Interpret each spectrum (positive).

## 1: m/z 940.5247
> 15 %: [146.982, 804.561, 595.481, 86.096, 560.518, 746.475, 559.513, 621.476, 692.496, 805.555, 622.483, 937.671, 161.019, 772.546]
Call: No confident match or formula. Eluted at 14.2 min.

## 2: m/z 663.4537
> 15 %: [495.267, 663.455 [C42H64O4P+ precursor], 327.079, 551.329 [C34H48O4P+], 439.206, 383.140 [C22H24O4P+], 607.389 [C38H56O4P+ (C4H8 lost)], 496.268, 440.207, 608.398 [C38H57O4P+•]]
≤ 15 %: [251.046, 552.335 [C34H49O4P+•], 384.140, 328.083]
Call: Putatively Tris(2,4-di-tert-butylphenyl)phosphate (C42H63O4P, [M+H]+): CC(C)(C)c1ccc(OP(=O)(Oc2ccc(C(C)(C)C)cc2C(C)(C)C)Oc2ccc(C(C)(C)C)cc2C(C)(C)C)c(C(C)(C)C)c1. Compound class: Organic phosphoric acids and derivatives. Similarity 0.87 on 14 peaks. Eluted at 14.4 min.

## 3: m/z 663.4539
> 15 %: [495.266 [C30H40O4P+], 663.456 [C42H64O4P+ precursor], 439.205, 383.140 [C22H24O4P+], 327.077 [C18H16O4P+], 551.329, 607.392, 496.268, 552.331]
≤ 15 %: [608.398 [C38H57O4P+•], 440.205, 251.048, 384.145, 328.081]
Call: Putatively Tris(2,4-di-tert-butylphenyl)phosphate (C42H63O4P, [M+H]+): CC(C)(C)c1ccc(OP(=O)(Oc2ccc(C(C)(C)C)cc2C(C)(C)C)Oc2ccc(C(C)(C)C)cc2C(C)(C)C)c(C(C)(C)C)c1. Class: Organic phosphoric acids and derivatives. Eluted at 14.4 min.

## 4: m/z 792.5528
> 15 %: [184.072 [C5H15NO4P+], 125.084, 124.087, 651.535 [C43H71O4+], 130.097, 127.086, 789.622]
≤ 15 %: [788.610, 652.541 [C39H75NO4P+], 126.101, 792.547, 790.545, 124.999 [C2H6O4P+], 126.082]
Call: The ion is C45H79NO8P+. Eluted at 14.4 min.

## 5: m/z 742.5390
> 15 %: [601.517 [C39H69O4+], 184.072 [C9H12O4+•], 602.522, 685.436, 742.539 [C41H77NO8P+ precursor], 95.085 [C7H11+]]
≤ 15 %: [265.253 [C18H33O+], 603.531, 739.505, 740.567, 686.444, 602.467, 410.853, 458.040]
Call: The ion is C41H77NO8P+. Likely class: Glycerophospholipids. Eluted at 14.5 min.

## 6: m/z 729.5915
> 15 %: [184.073 [C5H15NO4P+], 729.593 [C41H82N2O6P+ precursor]]
≤ 15 %: [685.436, 686.435, 726.560, 185.077, 124.999 [C2H6O4P+], 543.491, 585.516, 727.572]
Call: Level 3: SM 36:2;O2 | C41H81N2O6P | [M+H]+. Eluted at 14.5 min.

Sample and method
Organism: Homo sapiens
Acquired on: maXis 4G
Preparation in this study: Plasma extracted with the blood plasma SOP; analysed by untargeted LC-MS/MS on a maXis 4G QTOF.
Clinical group: liver cirrhosis
Material: blood plasma
Data set: Nobel twin study blood plasma
